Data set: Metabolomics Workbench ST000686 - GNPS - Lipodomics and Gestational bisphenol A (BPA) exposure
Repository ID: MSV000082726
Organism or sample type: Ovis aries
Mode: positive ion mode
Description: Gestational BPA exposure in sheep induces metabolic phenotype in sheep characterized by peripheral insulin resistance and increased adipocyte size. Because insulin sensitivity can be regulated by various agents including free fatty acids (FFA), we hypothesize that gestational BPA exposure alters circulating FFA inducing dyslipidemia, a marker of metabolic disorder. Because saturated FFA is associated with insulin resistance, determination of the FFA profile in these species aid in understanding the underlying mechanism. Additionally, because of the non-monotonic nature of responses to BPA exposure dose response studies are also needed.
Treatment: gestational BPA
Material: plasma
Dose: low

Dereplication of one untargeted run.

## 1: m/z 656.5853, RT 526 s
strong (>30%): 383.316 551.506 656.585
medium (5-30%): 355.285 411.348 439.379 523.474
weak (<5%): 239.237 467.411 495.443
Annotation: Ion formula C39H78NO6+; adduct and structure open. Class: Glycerolipids.

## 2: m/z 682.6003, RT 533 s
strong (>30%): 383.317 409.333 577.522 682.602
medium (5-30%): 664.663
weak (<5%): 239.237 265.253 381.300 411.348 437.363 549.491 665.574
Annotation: Ion formula C41H80NO6+; adduct and structure open. Class: Glycerolipids.

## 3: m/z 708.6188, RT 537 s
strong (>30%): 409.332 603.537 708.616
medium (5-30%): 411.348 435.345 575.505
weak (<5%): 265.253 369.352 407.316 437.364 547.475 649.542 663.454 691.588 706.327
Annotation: Ion formula C43H82NO6+; adduct and structure open. Class: Glycerolipids.

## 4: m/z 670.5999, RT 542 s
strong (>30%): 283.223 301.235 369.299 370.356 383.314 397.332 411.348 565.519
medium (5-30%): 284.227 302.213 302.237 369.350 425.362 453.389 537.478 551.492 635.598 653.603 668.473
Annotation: Likely formula C40H76O6 ([M+NH4]+, ion C40H80NO6+). Class: Glycerolipids.

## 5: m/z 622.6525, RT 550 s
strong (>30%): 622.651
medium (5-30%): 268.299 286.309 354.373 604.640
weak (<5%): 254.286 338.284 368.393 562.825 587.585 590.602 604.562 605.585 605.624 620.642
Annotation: Likely formula C41H83NO2 ([M+H]+, ion C41H84NO2+). Class: Fatty Acyls.
Ranked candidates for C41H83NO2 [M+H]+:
  CCCCCCCCCCCCCCCCCCCCCCC(=O)NC(C)C(O)CCCCCCCCCCCCCCC (in silico), p=19%
  something else, p=81%

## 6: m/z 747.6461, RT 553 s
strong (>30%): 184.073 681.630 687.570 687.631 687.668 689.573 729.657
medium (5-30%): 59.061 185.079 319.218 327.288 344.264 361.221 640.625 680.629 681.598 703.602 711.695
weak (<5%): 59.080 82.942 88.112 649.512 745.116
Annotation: No annotation.

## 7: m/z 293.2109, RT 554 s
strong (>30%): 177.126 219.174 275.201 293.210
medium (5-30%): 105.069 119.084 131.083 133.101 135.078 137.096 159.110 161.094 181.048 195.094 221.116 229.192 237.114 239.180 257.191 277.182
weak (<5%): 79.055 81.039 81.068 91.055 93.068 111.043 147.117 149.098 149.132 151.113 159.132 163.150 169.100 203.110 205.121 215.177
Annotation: Best ion formula, uncertain: C18H29O3+.

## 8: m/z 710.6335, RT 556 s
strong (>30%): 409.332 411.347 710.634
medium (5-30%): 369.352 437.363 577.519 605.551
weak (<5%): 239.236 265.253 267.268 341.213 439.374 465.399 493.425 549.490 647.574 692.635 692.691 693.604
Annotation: [M+NH4]+ of TG 40:1, C43H80O6 (rule-based lipid annotation). Sum composition; the individual chains are not resolved.

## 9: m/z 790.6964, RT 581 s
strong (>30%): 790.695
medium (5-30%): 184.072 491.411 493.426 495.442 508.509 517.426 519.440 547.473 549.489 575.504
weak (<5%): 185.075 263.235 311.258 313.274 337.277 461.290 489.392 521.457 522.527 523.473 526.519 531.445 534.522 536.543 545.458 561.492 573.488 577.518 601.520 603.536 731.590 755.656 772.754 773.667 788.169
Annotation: The ion is best explained as C49H92NO6+.

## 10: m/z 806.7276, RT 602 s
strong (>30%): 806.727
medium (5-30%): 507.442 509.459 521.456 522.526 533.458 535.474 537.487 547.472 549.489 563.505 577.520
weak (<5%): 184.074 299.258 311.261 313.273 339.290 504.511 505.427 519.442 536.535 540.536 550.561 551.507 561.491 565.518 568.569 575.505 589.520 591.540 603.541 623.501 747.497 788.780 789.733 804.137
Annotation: Ion formula C50H96NO6+; adduct and structure open. Class: Glycerolipids.

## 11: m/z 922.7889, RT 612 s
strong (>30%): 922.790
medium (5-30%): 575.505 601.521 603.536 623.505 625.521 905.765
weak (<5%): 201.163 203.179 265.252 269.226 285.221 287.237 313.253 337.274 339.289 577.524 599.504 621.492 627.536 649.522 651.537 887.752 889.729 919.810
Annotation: Ion formula C59H104NO6+; adduct and structure open. Class: Glycerolipids.

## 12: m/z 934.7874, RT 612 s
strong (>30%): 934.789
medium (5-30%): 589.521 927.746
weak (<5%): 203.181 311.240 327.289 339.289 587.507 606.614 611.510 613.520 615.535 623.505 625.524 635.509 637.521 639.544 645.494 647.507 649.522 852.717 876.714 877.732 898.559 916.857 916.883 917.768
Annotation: Ion formula C60H104NO6+; adduct and structure open. Class: Glycerolipids.

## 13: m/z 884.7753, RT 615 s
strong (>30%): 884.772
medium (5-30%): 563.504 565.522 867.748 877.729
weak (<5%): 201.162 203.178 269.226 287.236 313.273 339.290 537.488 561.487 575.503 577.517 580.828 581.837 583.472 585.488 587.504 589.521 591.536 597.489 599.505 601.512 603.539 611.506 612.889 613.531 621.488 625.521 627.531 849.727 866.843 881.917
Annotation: Ion formula C56H102NO6+; adduct and structure open. Class: Glycerolipids.

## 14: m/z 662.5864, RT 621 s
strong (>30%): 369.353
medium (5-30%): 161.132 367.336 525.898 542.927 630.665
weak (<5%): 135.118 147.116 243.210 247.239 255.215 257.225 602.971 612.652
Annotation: CE 18:4, C45H72O2, [M+NH4]+; cholesteryl ester by its class-specific fragments. Double-bond position and branching are not determined.

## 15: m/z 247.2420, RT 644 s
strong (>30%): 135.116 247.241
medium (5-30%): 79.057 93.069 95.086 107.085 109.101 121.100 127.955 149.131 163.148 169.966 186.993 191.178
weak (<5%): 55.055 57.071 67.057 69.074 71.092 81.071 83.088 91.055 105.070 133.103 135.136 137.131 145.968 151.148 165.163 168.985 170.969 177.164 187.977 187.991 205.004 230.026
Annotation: Ion formula C18H31+; adduct and structure open.

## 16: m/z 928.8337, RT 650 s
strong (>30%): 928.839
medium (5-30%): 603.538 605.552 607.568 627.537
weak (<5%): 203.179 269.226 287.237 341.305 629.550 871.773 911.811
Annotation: Lipid: TG 56:4 (C59H106O6, [M+NH4]+).

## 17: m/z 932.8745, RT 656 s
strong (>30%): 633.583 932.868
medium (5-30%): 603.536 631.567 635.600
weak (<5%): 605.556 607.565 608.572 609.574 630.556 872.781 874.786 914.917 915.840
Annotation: Best ion formula, uncertain: C59H114NO6+.

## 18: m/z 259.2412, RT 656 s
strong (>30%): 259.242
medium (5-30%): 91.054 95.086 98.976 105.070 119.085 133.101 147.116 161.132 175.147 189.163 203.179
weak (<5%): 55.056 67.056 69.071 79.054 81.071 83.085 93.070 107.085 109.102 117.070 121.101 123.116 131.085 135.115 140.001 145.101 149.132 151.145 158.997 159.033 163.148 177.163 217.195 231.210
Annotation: Ion formula C19H31+; adduct and structure open.

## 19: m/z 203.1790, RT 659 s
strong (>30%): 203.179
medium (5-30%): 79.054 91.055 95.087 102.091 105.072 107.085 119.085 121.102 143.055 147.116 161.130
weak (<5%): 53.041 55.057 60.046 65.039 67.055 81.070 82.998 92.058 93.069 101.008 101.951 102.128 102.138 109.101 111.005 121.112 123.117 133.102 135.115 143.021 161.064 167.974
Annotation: Ion formula C15H23+; adduct and structure open.

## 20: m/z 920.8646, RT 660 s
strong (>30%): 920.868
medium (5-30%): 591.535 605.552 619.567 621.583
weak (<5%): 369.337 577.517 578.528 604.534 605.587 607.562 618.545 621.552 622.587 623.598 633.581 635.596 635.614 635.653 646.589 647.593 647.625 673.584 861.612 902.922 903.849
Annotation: Lipid: TG 55:1 (C58H110O6, [M+NH4]+).

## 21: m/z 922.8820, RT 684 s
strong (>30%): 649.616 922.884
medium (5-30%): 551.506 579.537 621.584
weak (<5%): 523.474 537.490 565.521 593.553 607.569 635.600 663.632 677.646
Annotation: [M+NH4]+ of TG 55:0, C58H112O6 (rule-based lipid annotation).
